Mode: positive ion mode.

{"Title": "S1", "PrecursorMz": 182.0922, "Charge": "1+", "msms": [[43.0292, 9], [67.0544, 16, "C5H7+"], [70.0651, 7, "C4H8N+"], [91.0545, 18, "C7H7+"], [94.0650, 100, "C6H8N+"], [95.0491, 10, "C6H7O+"], [119.0491, 18], [119.0592, 6], [123.0443, 17, "C7H7O2+"], [136.0755, 30], [136.0873, 49, "C7H10N3+"], [149.9282, 6], [154.0973, 35, "C7H12N3O+"], [182.0925, 50, "C8H12N3O2+ (precursor)"]]}
Interpretation: C8H12N3O2+; most likely C8H11N3O2 as [M+H]+. No structure assigned. Class: Diazines. (p = 0.99). RT = 330 s CE 50.
Candidates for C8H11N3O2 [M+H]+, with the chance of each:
31% 2-amino-6-propan-2-ylpyrimidine-4-carboxylic acid, CC(C)c1cc(C(=O)O)nc(N)n1
5% CCCc1cc(C(=O)O)nc(N)n1 (in silico)
64% something else

{"Title": "S2", "PrecursorMz": 221.0918, "Charge": "1+", "msms": [[81.9260, 4], [94.0653, 7, "C6H8N+"], [130.0651, 75, "C9H8N+"], [132.0443, 69, "C8H6NO+"], [157.0758, 39, "C10H9N2+"], [158.0600, 100, "C10H8NO+"], [175.0864, 95, "C10H11N2O+"], [221.0911, 6, "C11H13N2O3+ (precursor)"]]}
Interpretation: C11H13N2O3+; most likely C11H12N2O3 as [M+H]+. No structure assigned. Class: Indoles and derivatives. (p = 0.96). RT = 330 s CE 50.
Candidates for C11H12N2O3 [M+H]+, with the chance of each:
38% Oxindolylalanine, NC(CC1C(=O)Nc2ccccc21)C(=O)O
4% O=C(O)C1CC2c3ccccc3NOC2N1
4% 2-(3-amino-2-oxo-3,4-dihydro-1H-quinolin-4-yl)acetic acid, NC1C(=O)Nc2ccccc2C1CC(=O)O
3% O=C(O)C1CC2(O)c3ccccc3NC2N1
51% something else

{"Title": "S3", "PrecursorMz": 318.2019, "Charge": "1+", "msms": [[52.0758, 2], [55.0542, 9, "C4H7+"], [60.0443, 35, "C2H6NO+"], [72.0807, 100, "C4H10N+"], [86.0965, 29, "C5H12N+"], [87.0553, 14, "C3H7N2O+"], [114.0916, 16, "C6H12NO+"], [128.1075, 4, "C7H14NO+"], [132.1016, 3], [159.1129, 95, "C7H15N2O2+"], [173.1287, 20, "C8H17N2O2+"], [187.1079, 4], [206.7984, 2]]}
Interpretation: C14H28N3O5+; most likely C14H27N3O5 as [M+H]+. No structure assigned. Class: Carboxylic acids and derivatives. (p = 0.99). RT = 331 s CE 50.
Candidates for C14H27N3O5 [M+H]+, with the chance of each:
12% Ser-Val-Leu, CC(C)CC(NC(=O)C(NC(=O)C(N)CO)C(C)C)C(=O)O
6% Ser-Leu-Val, CC(C)CC(NC(=O)C(N)CO)C(=O)NC(C(=O)O)C(C)C
4% Ser-Val-Ile, CCC(C)C(NC(=O)C(NC(=O)C(N)CO)C(C)C)C(=O)O
78% something else

{"Title": "S4", "PrecursorMz": 249.1266, "Charge": "1+", "msms": [[55.0542, 17, "C4H7+"], [56.0494, 4, "C3H6N+"], [61.0105, 2], [70.0649, 2, "C4H8N+"], [72.0807, 100, "C4H10N+ valine immonium"], [104.0527, 6, "C4H10NS+"], [133.0316, 4, "C5H9O2S+ (piece *C(CCSC)C(=O)O)"], [150.0584, 8, "C5H12NO2S+ (piece *NC(CCSC)C(=O)O)"]]}
Interpretation: Level 2: C10H20N2O3S | [M+H]+ | CSCCC(NC(=O)C(N)C(C)C)C(=O)O. Belongs to Organic acids and derivatives / Carboxylic acids and derivatives. RT = 331 s CE 50.

{"Title": "S5", "PrecursorMz": 479.2973, "Charge": "1+", "msms": [[70.0650, 33, "C4H8N+"], [81.0448, 2], [83.0605, 5, "C4H7N2+"], [84.0805, 2], [86.0964, 7, "C5H12N+"], [93.0448, 3], [95.0602, 15, "C5H7N2+"], [107.0611, 2], [110.0712, 100, "C5H8N3+"], [122.0716, 1], [138.0663, 3], [161.0672, 1], [166.0608, 1], [178.1339, 32, "C10H16N3+"], [178.1545, 1], [206.1291, 4], [223.1552, 38, "C11H19N4O+"], [229.1539, 11, "C11H21N2O3+"], [234.1244, 2], [251.1500, 18, "C12H19N4O2+"], [364.8001, 1]]}
Interpretation: Ion formula C23H39N6O5+; adduct and structure open. Class: Polypeptides. (p = 1.00). RT = 331 s CE 50.

{"Title": "S6", "PrecursorMz": 211.1440, "Charge": "1+", "msms": [[55.0542, 16, "C4H7+"], [67.0542, 16, "C5H7+"], [69.0698, 6, "C5H9+"], [70.0650, 85, "C4H8N+"], [71.0682, 4], [72.0807, 100, "C4H10N+"], [82.0648, 23, "C5H8N+"], [84.0806, 77, "C5H10N+"], [85.0396, 46, "C3H5N2O+"], [85.0651, 7, "C5H9O+"], [86.0964, 6, "C5H12N+"], [95.0492, 5, "C6H7O+"], [98.0600, 48, "C5H8NO+"], [99.0915, 68, "C5H11N2+"], [111.0552, 8, "C5H7N2O+"], [112.0756, 33, "C6H10NO+"], [113.0339, 24, "C4H5N2O2+"], [127.0864, 85, "C6H11N2O+"], [133.0821, 3], [138.1273, 28, "C9H16N+"], [156.0901, 8], [159.9637, 4], [166.1230, 4, "C10H16NO+"], [183.1494, 41, "C10H19N2O+"], [211.1444, 84, "C11H19N2O2+ (precursor)"]]}
Interpretation: C11H19N2O2+; most likely C11H18N2O2 as [M+H]+. No structure assigned. Class: Carboxylic acids and derivatives. (p = 0.95). RT = 331 s CE 50.

{"Title": "S7", "PrecursorMz": 150.0582, "Charge": "1+", "msms": [[56.0494, 100, "C3H6N+"], [61.0106, 84, "C2H5S+"], [74.0235, 8, "C2H4NO2+"], [87.0263, 14, "C4H7S+"], [102.0549, 14, "C4H8NO2+"], [104.0528, 39, "C4H10NS+"], [133.0317, 26, "C5H9O2S+"]]}
Interpretation: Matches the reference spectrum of Methionine. Formula C5H11NO2S, ion [M+H]+, structure CSCCC(N)C(=O)O. (Organic acids and derivatives / Carboxylic acids and derivatives). RT = 331 s CE 50.

{"Title": "S8", "PrecursorMz": 213.1233, "Charge": "1+", "msms": [[58.0652, 6, "C3H8N+"], [70.0650, 100, "C4H8N+"], [72.0807, 11, "C4H10N+"], [86.0965, 12, "C5H12N+"], [116.0704, 10, "C5H10NO2+"], [121.0756, 15, "C7H9N2+"], [135.0913, 14, "C8H11N2+"], [139.1224, 2], [149.1072, 5, "C9H13N2+"], [165.1027, 4], [177.1020, 6, "C10H13N2O+"], [195.1130, 5, "C10H15N2O2+"], [206.1525, 2], [213.1236, 25, "C10H17N2O3+ (precursor)"]]}
Interpretation: Ion formula C10H17N2O3+; adduct and structure open. Class: Carboxylic acids and derivatives. Possibly formed in the source. (p = 1.00). RT = 331 s CE 50.

{"Title": "S9", "PrecursorMz": 525.3026, "Charge": "1+", "msms": [[70.0650, 100, "C4H8N+"], [72.0808, 9, "C4H10N+"], [127.0862, 24, "C6H11N2O+"], [152.1630, 3], [155.0810, 21, "C7H11N2O2+"], [167.0811, 4, "C8H11N2O2+"], [169.1326, 17, "C9H17N2O+"], [197.1289, 4, "C10H17N2O2+"], [201.9799, 3], [254.1511, 7], [272.1613, 6]]}
Interpretation: Ion formula C24H41N6O7+; adduct and structure open. Class: Polypeptides. (p = 0.99). RT = 331 s CE 50.

{"Title": "S10", "PrecursorMz": 86.0963, "Charge": "1+", "msms": [[41.0385, 24, "C3H5+"], [42.0337, 2], [43.0541, 4, "C3H7+"], [44.0494, 86, "C2H6N+"], [56.0494, 2], [57.0573, 12], [58.0651, 6, "C3H8N+"], [67.0542, 1], [69.0698, 64, "C5H9+"], [86.0963, 100, "C5H12N+ (precursor)"]]}
Interpretation: Ion formula C5H12N+; adduct and structure open. (p = 1.00). RT = 332 s CE 50.

{"Title": "S11", "PrecursorMz": 187.1076, "Charge": "1+", "msms": [[55.0541, 12, "C4H7+"], [60.0443, 57, "C2H6NO+"], [70.0287, 2], [70.0649, 13, "C4H8N+"], [72.0807, 100, "C4H10N+"], [86.0965, 4, "C5H12N+"], [87.0553, 9, "C3H7N2O+"], [96.0809, 3], [114.0913, 17, "C6H12NO+"], [159.1129, 16, "C7H15N2O2+"]]}
Interpretation: Ion formula C8H15N2O3+; adduct and structure open. Class: Carboxylic acids and derivatives. Possibly formed in the source. (p = 1.00). RT = 332 s CE 50.

{"Title": "S12", "PrecursorMz": 254.1611, "Charge": "1+", "msms": [[70.0651, 39, "C4H8N+"], [82.0652, 2], [97.0760, 8, "C5H9N2+"], [98.0600, 34, "C5H8NO+"], [98.0838, 2], [112.0870, 2], [122.0962, 7, "C8H12N+"], [125.0709, 33, "C6H9N2O+"], [154.0737, 1], [166.1340, 9, "C9H16N3+"], [167.1179, 56, "C9H15N2O+"], [177.1021, 2], [185.1038, 1], [194.1287, 49, "C10H16N3O+"], [195.1128, 100, "C10H15N2O2+"], [195.1458, 1], [209.1291, 1], [212.1408, 1], [220.1088, 4], [237.1340, 4, "C11H17N4O2+"], [254.1614, 39, "C11H20N5O2+ (precursor)"]]}
Interpretation: Ion formula C11H20N5O2+; adduct and structure open. Class: Carboxylic acids and derivatives. (p = 1.00). RT = 332 s CE 50.

{"Title": "S13", "PrecursorMz": 429.2706, "Charge": "1+", "msms": [[70.0650, 100, "C4H8N+"], [72.0807, 15, "C4H10N+"], [86.0962, 24, "C5H12N+"], [94.0114, 3], [169.0186, 4], [169.1325, 8, "C9H17N2O+"], [183.1497, 21, "C10H19N2O+"], [197.1290, 5, "C10H17N2O2+"], [211.1439, 7, "C11H19N2O2+"], [330.2022, 5, "C15H28N3O5+"]]}
Interpretation: C20H37N4O6+; most likely C20H36N4O6 as [M+H]+. No structure assigned. Class: Polypeptides. (p = 0.99). RT = 332 s CE 50.
Candidates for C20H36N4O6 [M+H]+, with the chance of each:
8% CCC(C)C(NC(=O)C1CCCN1C(=O)C(N)C(C)C)C(=O)NC(C(=O)O)C(C)O (in silico)
4% CC(C)CC(NC(=O)C1CCCN1C(=O)C(N)C(C)C)C(=O)NC(C(=O)O)C(C)O (in silico)
88% something else

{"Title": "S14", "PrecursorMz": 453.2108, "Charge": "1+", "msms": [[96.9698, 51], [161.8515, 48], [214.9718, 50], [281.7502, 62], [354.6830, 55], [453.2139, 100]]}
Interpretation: Unassigned. RT = 332 s CE 50.

{"Title": "S15", "PrecursorMz": 415.2547, "Charge": "1+", "msms": [[55.0541, 3], [56.0495, 2], [70.0650, 100, "C4H8N+"], [72.0807, 36, "C4H10N+"], [74.0599, 11, "C3H8NO+"], [98.0603, 1], [127.0864, 2], [153.1019, 2], [155.0821, 2], [169.1335, 15, "C9H17N2O+"], [171.1126, 16, "C8H15N2O2+"], [197.1285, 9, "C10H17N2O2+"], [199.1078, 9, "C9H15N2O3+"], [217.1546, 3], [298.1756, 2], [314.2070, 4]]}
Interpretation: C19H35N4O6+; most likely C19H34N4O6 as [M+H]+. No structure assigned. Class: Polypeptides. (p = 1.00). RT = 333 s CE 50.
Candidates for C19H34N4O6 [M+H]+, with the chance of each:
21% CC(C)C(NC(=O)C(NC(=O)C1CCCN1C(=O)C(N)C(C)O)C(C)C)C(=O)O (in silico)
79% something else

{"Title": "S16", "PrecursorMz": 332.3308, "Charge": "1+", "msms": [[56.0492, 2], [58.0650, 38, "C3H8N+"], [60.0442, 2], [69.0694, 1], [72.0805, 4, "C4H10N+"], [74.0598, 6], [86.0963, 26, "C5H12N+"], [91.0541, 100, "C7H7+"], [132.1023, 1], [147.1288, 1], [173.1277, 4], [185.1644, 1], [187.1437, 2], [219.1340, 3], [225.8710, 1], [240.2682, 24, "C16H34N+"], [332.3307, 37, "C23H42N+ (precursor)"]]}
Interpretation: Ion formula C23H42N+; adduct and structure open. Class: Benzene and substituted derivatives. (p = 1.00). RT = 333 s CE 50.

{"Title": "S17", "PrecursorMz": 304.2996, "Charge": "1+", "msms": [[58.0650, 38, "C3H8N+"], [72.0808, 5, "C4H10N+"], [86.0964, 3], [91.0541, 100, "C7H7+"], [98.0599, 2], [122.0882, 2], [129.8474, 2], [188.0705, 2], [212.2370, 18, "C14H30N+"], [217.1321, 2], [231.1507, 2], [245.1288, 3], [304.2990, 26, "C21H38N+ (precursor)"]]}
Interpretation: Ion formula C21H38N+; adduct and structure open. Class: Benzene and substituted derivatives. (p = 1.00). RT = 333 s CE 50.

{"Title": "S18", "PrecursorMz": 636.4025, "Charge": "1+", "msms": [[70.0650, 100, "C4H8N+"], [72.0813, 20, "C4H10N+"], [159.1127, 19, "C7H15N2O2+"], [209.1279, 15, "C11H17N2O2+"], [213.1235, 26, "C10H17N2O3+"], [284.0594, 15, "C15H9FN2O3+•"], [448.0263, 18]]}
Interpretation: Ion C35H51FN7O3+; neutral C35H50FN7O3, RDBE 14; structure open. RT = 333 s CE 50.

{"Title": "S19", "PrecursorMz": 166.0860, "Charge": "1+", "msms": [[79.0541, 1, "C6H7+"], [80.0495, 1], [87.0439, 1], [93.0696, 3, "C7H9+"], [103.0541, 14, "C8H7+"], [107.0489, 3, "C7H7O+"], [120.0807, 100, "C8H10N+"], [131.0492, 2, "C9H7O+"], [166.0862, 1, "C9H12NO2+ (precursor)"]]}
Interpretation: Phenylalanine, C9H11NO2, [M+H]+, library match (level 2). SMILES NC(Cc1ccccc1)C(=O)O Regioisomers cannot be ruled out by MS2. Belongs to Organic acids and derivatives / Carboxylic acids and derivatives. RT = 334 s CE 50.

{"Title": "S20", "PrecursorMz": 159.1126, "Charge": "1+", "msms": [[42.0338, 8, "C2H4N+"], [44.0495, 9, "C2H6N+"], [55.0540, 21, "C4H7+"], [57.0698, 19, "C4H9+"], [60.0443, 46, "C2H6NO+"], [68.0492, 5, "C4H6N+"], [70.0287, 9, "C3H4NO+"], [70.0650, 100, "C4H8N+"], [71.0732, 7], [72.0807, 90, "C4H10N+"], [81.0569, 6], [86.0963, 54, "C5H12N+"], [87.0552, 44, "C3H7N2O+"], [94.0652, 17, "C6H8N+"], [96.0806, 28, "C6H10N+"], [98.0972, 6, "C6H12N+"], [113.0706, 33, "C5H9N2O+"], [114.0550, 8, "C5H8NO2+"], [114.0911, 83, "C6H12NO+"], [140.9668, 4], [159.1134, 6, "C7H15N2O2+ (precursor)"]]}
Interpretation: Ion formula C7H15N2O2+; adduct and structure open. Class: Carboxylic acids and derivatives. (p = 1.00). RT = 334 s CE 50.

{"Title": "S21", "PrecursorMz": 340.1839, "Charge": "1+", "msms": [[65.0642, 20], [70.0647, 20, "C4H8N+"], [84.0439, 19, "C4H6NO+"], [154.0832, 19, "C6H13NNaO2+"], [185.1367, 16], [213.7882, 15], [227.0996, 90, "C8H16N2NaO4+"], [241.1152, 26, "C9H18N2NaO4+"], [340.1849, 100, "C14H27N3NaO5+ (precursor)"]]}
Interpretation: C14H27N3NaO5+; most likely C14H27N3O5 as [M+Na]+. No structure assigned. (p = 0.95). RT = 334 s CE 50.

{"Title": "S22", "PrecursorMz": 596.3391, "Charge": "1+", "msms": [[70.0650, 100, "C4H8N+"], [72.0807, 7, "C4H10N+"], [84.0808, 2], [86.0963, 5, "C5H12N+"], [96.0847, 2], [118.0859, 13, "C5H12NO2+"], [127.0865, 38, "C6H11N2O+"], [155.0818, 24, "C7H11N2O2+"], [169.1335, 11, "C9H17N2O+"], [183.1504, 5], [192.8239, 3], [226.0753, 2], [254.1505, 6, "C12H20N3O3+"], [272.1612, 5]]}
Interpretation: C27H46N7O8+; most likely C27H45N7O8 as [M+H]+. No structure assigned. Class: Polypeptides. (p = 0.93). RT = 334 s CE 50.
Candidates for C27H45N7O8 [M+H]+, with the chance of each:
10% CC(C)CC(NC(=O)C1CCCN1C(=O)CN)C(=O)NCC(=O)N1CCCC1C(=O)NC(C(=O)NCC(=O)O)C(C)C (in silico)
90% something else

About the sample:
Sample origin: Escherichia coli
Acquired on: Thermo Orbitrap Exploris 240
This injection: strain: clinical isolate; material: culture supernatant; time: 4 h; dose: 4x MIC
Data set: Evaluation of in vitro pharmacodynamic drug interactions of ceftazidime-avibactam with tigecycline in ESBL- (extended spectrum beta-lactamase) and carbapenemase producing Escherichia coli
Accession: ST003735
